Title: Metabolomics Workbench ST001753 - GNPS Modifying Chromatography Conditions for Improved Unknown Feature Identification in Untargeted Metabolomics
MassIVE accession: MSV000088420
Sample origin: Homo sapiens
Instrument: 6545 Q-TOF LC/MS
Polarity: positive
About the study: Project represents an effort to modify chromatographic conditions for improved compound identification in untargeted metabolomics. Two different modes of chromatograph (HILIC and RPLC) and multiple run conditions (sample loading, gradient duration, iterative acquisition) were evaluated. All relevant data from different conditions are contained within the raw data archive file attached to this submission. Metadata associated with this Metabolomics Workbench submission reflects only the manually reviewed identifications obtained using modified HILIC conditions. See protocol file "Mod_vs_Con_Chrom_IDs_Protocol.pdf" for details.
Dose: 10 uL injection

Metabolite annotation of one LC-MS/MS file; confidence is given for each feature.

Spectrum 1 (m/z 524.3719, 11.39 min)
strong (>30%): 184.073 [C5H15NO4P+]
medium (5-30%): 524.371 [C26H55NO7P+ precursor] 104.107 [C5H14NO+] 506.361 [C26H53NO6P+ (loss of H2O)]
weak (<5%): 185.076 86.096 60.081 112.894 507.367
Call: LPC 18:0, C26H54NO7P, [M+H]+; lysophosphatidylcholine by its class-specific fragments.

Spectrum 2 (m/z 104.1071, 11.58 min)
strong (>30%): 60.081 [C3H10N+ protonated trimethylamine] 45.034 [C2H5O+ (loss of C3H9N)] 104.107 [C5H14NO+ precursor]
medium (5-30%): 58.065 [C3H8N+ dimethyliminium] 59.073
weak (<5%): 45.056 44.049 [C2H6N+ (loss of C3H8O)] 86.098 76.005
Call: Putatively Choline (C5H14NO, [M]+): C[N+](C)(C)CCO

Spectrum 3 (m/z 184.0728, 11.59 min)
strong (>30%): 86.097 [C5H12N+ (loss of H3PO4)] 125.000 [C2H6O4P+ (loss of C3H9N)]
medium (5-30%): 60.080 [C3H10N+] 98.984 [H4O4P+ (loss of C5H11N)] 184.072 [C5H15NO4P+ precursor] 45.034 [C2H5O+] 56.050 [C3H6N+] 71.073 104.107 [C5H14NO+ (loss of HPO3)] 166.063 [C5H13NO3P+ (loss of H2O)]
weak (<5%): 45.058 80.974
Call: Composition C5H15NO4P+; not identified further. Possibly formed in the source. Confidence 1.00.

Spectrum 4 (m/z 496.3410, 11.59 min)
strong (>30%): 184.073 [C5H15NO4P+]
medium (5-30%): 496.339 [C24H51NO7P+ precursor] 104.107 [C5H14NO+]
weak (<5%): 478.328 [C24H49NO6P+ (loss of H2O)] 86.096 185.076 60.081 124.999 258.108 313.274
Call: [M+H]+ of LPC 16:0, C24H50NO7P (rule-based lipid annotation).

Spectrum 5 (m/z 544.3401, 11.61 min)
strong (>30%): 184.073 [C5H15NO4P+] 544.339 [C28H51NO7P+ precursor] 104.107 [C5H14NO+]
medium (5-30%): 526.329 [C28H49NO6P+ (loss of H2O)] 86.096 [C5H12N+] 206.883
weak (<5%): 258.109 [C8H21NO6P+] 105.110 122.923 208.882 185.076 467.254 527.333 292.843
Call: Level 3: LPC 20:4 | C28H50NO7P | [M+H]+.

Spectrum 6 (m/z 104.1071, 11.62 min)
strong (>30%): 60.081 [C3H10N+ protonated trimethylamine] 45.034 [C2H5O+ (loss of C3H9N)] 58.066 [C3H8N+ dimethyliminium]
medium (5-30%): 104.106 [C5H14NO+ precursor] 44.049 [C2H6N+ (loss of C3H8O)] 45.058 59.073
weak (<5%): 76.003
Call: [M]+, C5H14NO, C[N+](C)(C)CCO, Choline [level 2] May be an in-source fragment of 4.

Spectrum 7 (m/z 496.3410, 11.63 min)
strong (>30%): 184.073 [C5H15NO4P+]
medium (5-30%): 496.339 [C24H51NO7P+ precursor] 104.107 [C5H14NO+]
weak (<5%): 478.329 [C24H49NO6P+ (loss of H2O)] 86.097 185.076 124.999
Call: Level 3: LPC 16:0 | C24H50NO7P | [M+H]+.

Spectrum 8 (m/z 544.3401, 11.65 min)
strong (>30%): 104.107 [C5H14NO+] 184.073 [C5H15NO4P+] 544.339 [C28H51NO7P+ precursor]
medium (5-30%): 526.328 [C28H49NO6P+ (loss of H2O)] 86.096 [C5H12N+]
weak (<5%): 258.109 60.081 185.074 122.923 208.884 527.344 206.887 124.922 71.072
Call: lysophosphatidylcholine; LPC 20:4; C28H50NO7P; [M+H]+.

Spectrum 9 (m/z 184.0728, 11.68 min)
strong (>30%): 125.000 [C2H6O4P+ (loss of C3H9N)] 86.096 [C5H12N+ (loss of H3PO4)]
medium (5-30%): 71.073 98.983 [H4O4P+ (loss of C5H11N)] 184.073 [C5H15NO4P+ precursor] 60.081 [C3H10N+] 45.034 [C2H5O+] 166.060
weak (<5%): 58.066 104.107 56.050
Call: Composition C5H15NO4P+; not identified further. Possibly formed in the source. Confidence 1.00.

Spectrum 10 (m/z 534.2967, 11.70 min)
strong (>30%): 534.295 [C24H50KNO7P+ precursor] 475.221 [C21H41KO7P+ (loss of C3H9N)] 104.107 [C5H14NO+] 162.955 [C2H5KO4P+]
medium (5-30%): 86.096 [C5H12N+] 476.224
weak (<5%): 105.110 313.273
Call: Composition C24H50KNO7P+; not identified further. Class: Glycerophospholipids. Confidence 0.98.

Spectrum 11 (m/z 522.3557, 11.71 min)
strong (>30%): 184.073 [C5H15NO4P+] 104.107 [C5H14NO+] 522.354 [C26H53NO7P+ precursor]
medium (5-30%): 504.343 [C26H51NO6P+ (loss of H2O)] 86.096 [C5H12N+] 185.076
weak (<5%): 112.894 186.076 105.111 60.081 258.109 505.349 270.787 124.999
Call: [M+H]+ of LPC 18:1, C26H52NO7P (rule-based lipid annotation). Double-bond position and branching are not determined.

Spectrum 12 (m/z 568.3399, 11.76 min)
strong (>30%): 568.340 [C30H51NO7P+ precursor] 184.072 [C5H15NO4P+] 104.107 [C5H14NO+]
medium (5-30%): 550.326 [C30H49NO6P+ (loss of H2O)] 86.097 [C5H12N+] 551.332
weak (<5%): 125.000 [C2H6O4P+] 258.108 [C8H21NO6P+] 105.110 185.079 173.136 240.095 371.229
Call: LPC 22:6, C30H50NO7P, [M+H]+; lysophosphatidylcholine by its class-specific fragments.

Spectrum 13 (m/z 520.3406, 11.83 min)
strong (>30%): 184.073 [C5H15NO4P+] 520.338 [C26H51NO7P+ precursor] 104.107 [C5H14NO+]
medium (5-30%): 502.328 [C26H49NO6P+ (loss of H2O)]
weak (<5%): 86.097 [C5H12N+] 185.075 60.081 337.269 258.108 503.332 125.000
Call: lysophosphatidylcholine; LPC 18:2; C26H50NO7P; [M+H]+.

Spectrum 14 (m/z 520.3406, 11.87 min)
strong (>30%): 184.073 [C5H15NO4P+] 520.339 [C26H51NO7P+ precursor] 104.107 [C5H14NO+]
medium (5-30%): 502.329 [C26H49NO6P+ (loss of H2O)]
weak (<5%): 86.097 [C5H12N+] 185.077 125.000 60.081 105.110 258.109 503.331
Call: lysophosphatidylcholine; LPC 18:2; C26H50NO7P; [M+H]+.

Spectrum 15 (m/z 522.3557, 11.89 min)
strong (>30%): 184.073 [C5H15NO4P+] 522.355 [C26H53NO7P+ precursor] 104.107 [C5H14NO+]
medium (5-30%): 504.344 [C26H51NO6P+ (loss of H2O)] 86.096 [C5H12N+]
weak (<5%): 60.081 185.077 339.287 258.111 105.110 112.896 186.077 124.999 505.346
Call: Level 3: LPC 18:1 | C26H52NO7P | [M+H]+. Double-bond position and branching are not determined.

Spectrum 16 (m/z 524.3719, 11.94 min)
strong (>30%): 524.370 [C26H55NO7P+ precursor] 184.073 [C5H15NO4P+] 104.107 [C5H14NO+]
medium (5-30%): 506.360 [C26H53NO6P+ (loss of H2O)] 86.096 [C5H12N+]
weak (<5%): 185.076 507.361 105.111 60.081 124.999 341.304 258.110
Call: Lipid: LPC 18:0 (C26H54NO7P, [M+H]+).

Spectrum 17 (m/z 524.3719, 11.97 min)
strong (>30%): 524.371 [C26H55NO7P+ precursor] 104.107 [C5H14NO+] 184.073 [C5H15NO4P+]
medium (5-30%): 506.359 [C26H53NO6P+ (loss of H2O)] 86.096 [C5H12N+]
weak (<5%): 105.110 185.075 507.364 258.109 60.081 341.304 125.000
Call: Fragments are those of a lysophosphatidylcholine. Mass fits LPC 18:0, C26H54NO7P, as [M+H]+.

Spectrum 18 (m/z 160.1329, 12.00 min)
strong (>30%): 55.055 [C4H7+] 60.081 [C3H10N+] 101.060 [C5H9O2+ (loss of C3H9N)]
medium (5-30%): 160.133 [C8H18NO2+ precursor] 83.049 [C5H7O+ (loss of C3H11NO)] 73.065 [C4H9O+ (loss of C4H9NO)]
weak (<5%): 59.049 [C3H7O+] 43.018 85.028 45.058 60.003
Call: Composition C8H18NO2+; not identified further. Confidence 1.00.

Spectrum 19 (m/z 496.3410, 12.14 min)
strong (>30%): 184.073 [C5H15NO4P+] 104.107 [C5H14NO+] 496.340 [C24H51NO7P+ precursor]
medium (5-30%): 478.328 [C24H49NO6P+ (loss of H2O)] 86.096 [C5H12N+]
weak (<5%): 185.076 258.109 60.081 105.111 125.000 479.332 313.272
Call: lysophosphatidylcholine; LPC 16:0; C24H50NO7P; [M+H]+.

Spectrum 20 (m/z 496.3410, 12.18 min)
strong (>30%): 184.073 [C5H15NO4P+] 104.107 [C5H14NO+] 496.340 [C24H51NO7P+ precursor]
medium (5-30%): 478.328 [C24H49NO6P+ (loss of H2O)] 86.097 [C5H12N+]
weak (<5%): 185.076 313.273 60.081 105.111 479.331 258.109 125.000
Call: Level 3: LPC 16:0 | C24H50NO7P | [M+H]+.

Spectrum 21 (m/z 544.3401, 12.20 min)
strong (>30%): 544.340 [C28H51NO7P+ precursor] 184.073 [C5H15NO4P+] 104.107 [C5H14NO+]
medium (5-30%): 526.329 [C28H49NO6P+ (loss of H2O)]
weak (<5%): 86.097 [C5H12N+] 105.110 258.110 60.081 125.000 527.330 185.077
Call: Level 3: LPC 20:4 | C28H50NO7P | [M+H]+.

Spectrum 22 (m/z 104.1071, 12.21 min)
strong (>30%): 60.082 [C3H10N+ (loss of C2H4O)] 45.034 [C2H5O+ (loss of C3H9N)] 104.108 [C5H14NO+ precursor] 58.066
weak (<5%): 59.073 45.057 72.080
Call: Composition C5H14NO+; not identified further. Possibly formed in the source. Confidence 1.00.

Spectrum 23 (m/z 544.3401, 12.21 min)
strong (>30%): 544.340 [C28H51NO7P+ precursor] 104.107 [C5H14NO+] 184.073 [C5H15NO4P+]
medium (5-30%): 526.329 [C28H49NO6P+ (loss of H2O)] 86.097 [C5H12N+]
weak (<5%): 105.111 185.075 258.109 527.331 60.081 124.999
Call: lysophosphatidylcholine; LPC 20:4; C28H50NO7P; [M+H]+.

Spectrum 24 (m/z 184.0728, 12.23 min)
strong (>30%): 86.097 [C5H12N+ (loss of H3PO4)] 125.000 [C2H6O4P+ (loss of C3H9N)]
medium (5-30%): 60.081 [C3H10N+] 184.072 [C5H15NO4P+ precursor] 98.983 [H4O4P+ (loss of C5H11N)] 71.073 104.107 [C5H14NO+ (loss of HPO3)]
weak (<5%): 45.034 [C2H5O+] 166.062 [C5H13NO3P+ (loss of H2O)] 98.094 44.057 70.063 56.051 124.922
Call: Composition C5H15NO4P+; not identified further. Possibly formed in the source. Confidence 1.00.

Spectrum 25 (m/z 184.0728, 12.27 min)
strong (>30%): 86.097 [C5H12N+ (loss of H3PO4)] 124.999 [C2H6O4P+ (loss of C3H9N)]
medium (5-30%): 98.984 [H4O4P+ (loss of C5H11N)] 60.081 [C3H10N+] 184.072 [C5H15NO4P+ precursor] 45.034 [C2H5O+] 166.061 71.073 104.106 [C5H14NO+ (loss of HPO3)]
weak (<5%): 44.050 70.066 56.049
Call: Composition C5H15NO4P+; not identified further. Possibly formed in the source. Confidence 1.00.

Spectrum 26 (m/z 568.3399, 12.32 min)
strong (>30%): 568.339 [C30H51NO7P+ precursor] 104.107 [C5H14NO+] 184.072 [C5H15NO4P+]
medium (5-30%): 550.328 [C30H49NO6P+ (loss of H2O)] 524.371 86.096 [C5H12N+]
weak (<5%): 551.329 60.081 258.106 124.997 133.100 423.237 510.360
Call: Lipid: LPC 22:6 (C30H50NO7P, [M+H]+).

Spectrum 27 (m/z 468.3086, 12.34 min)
strong (>30%): 184.073 [C5H15NO4P+]
medium (5-30%): 468.307 [C22H47NO7P+ precursor] 104.107 [C5H14NO+] 86.097 [C5H12N+]
weak (<5%): 133.086 [C6H13O3+] 450.302 185.074 285.244 71.073 177.109 112.893 89.059 184.209 124.999
Call: Fragments are those of a lysophosphatidylcholine. Mass fits LPC 14:0, C22H46NO7P, as [M+H]+.

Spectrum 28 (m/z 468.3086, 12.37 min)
strong (>30%): 184.073 [C5H15NO4P+]
medium (5-30%): 104.107 [C5H14NO+] 468.307 [C22H47NO7P+ precursor] 450.295 [C22H45NO6P+ (loss of H2O)] 86.096 [C5H12N+]
weak (<5%): 89.059 166.063 57.070 185.074 259.111 258.111 283.171 124.996 133.081
Call: Lipid: LPC 14:0 (C22H46NO7P, [M+H]+).

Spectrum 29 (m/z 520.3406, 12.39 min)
strong (>30%): 104.107 [C5H14NO+] 520.340 [C26H51NO7P+ precursor] 184.073 [C5H15NO4P+]
medium (5-30%): 502.329 [C26H49NO6P+ (loss of H2O)] 86.097 [C5H12N+]
weak (<5%): 503.330 258.109 124.999 185.076 337.273 105.111 60.081
Call: Level 3: LPC 18:2 | C26H50NO7P | [M+H]+.

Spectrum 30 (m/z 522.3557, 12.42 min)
strong (>30%): 522.354 [C26H53NO7P+ precursor] 184.073 [C5H15NO4P+] 104.108 [C5H14NO+]
medium (5-30%): 504.343 [C26H51NO6P+ (loss of H2O)] 86.097 [C5H12N+]
weak (<5%): 105.110 185.076 505.346 60.081 258.109 124.999 339.288
Call: [M+H]+ of LPC 18:1, C26H52NO7P (rule-based lipid annotation).

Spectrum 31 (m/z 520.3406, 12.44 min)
strong (>30%): 184.073 [C5H15NO4P+] 520.340 [C26H51NO7P+ precursor] 104.107 [C5H14NO+]
medium (5-30%): 502.329 [C26H49NO6P+ (loss of H2O)] 86.096 [C5H12N+]
weak (<5%): 105.110 503.333 258.110 125.000 185.076 337.272 60.081
Call: LPC 18:2, C26H50NO7P, [M+H]+; lysophosphatidylcholine by its class-specific fragments. The chain is known only by its carbons and double bonds.

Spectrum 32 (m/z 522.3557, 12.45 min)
strong (>30%): 522.356 [C26H53NO7P+ precursor] 184.073 [C5H15NO4P+] 104.107 [C5H14NO+]
medium (5-30%): 504.344 [C26H51NO6P+ (loss of H2O)] 86.096 [C5H12N+]
weak (<5%): 105.110 505.347 185.076 258.110 339.289 60.081 125.000
Call: [M+H]+ of LPC 18:1, C26H52NO7P (rule-based lipid annotation). The chain is known only by its carbons and double bonds.

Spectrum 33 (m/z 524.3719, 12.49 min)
strong (>30%): 524.371 [C26H55NO7P+ precursor] 104.107 [C5H14NO+] 184.073 [C5H15NO4P+]
medium (5-30%): 506.360 [C26H53NO6P+ (loss of H2O)] 86.096 [C5H12N+]
weak (<5%): 105.110 185.076 507.363 258.109 341.304 60.081 125.000
Call: Lipid: LPC 18:0 (C26H54NO7P, [M+H]+).
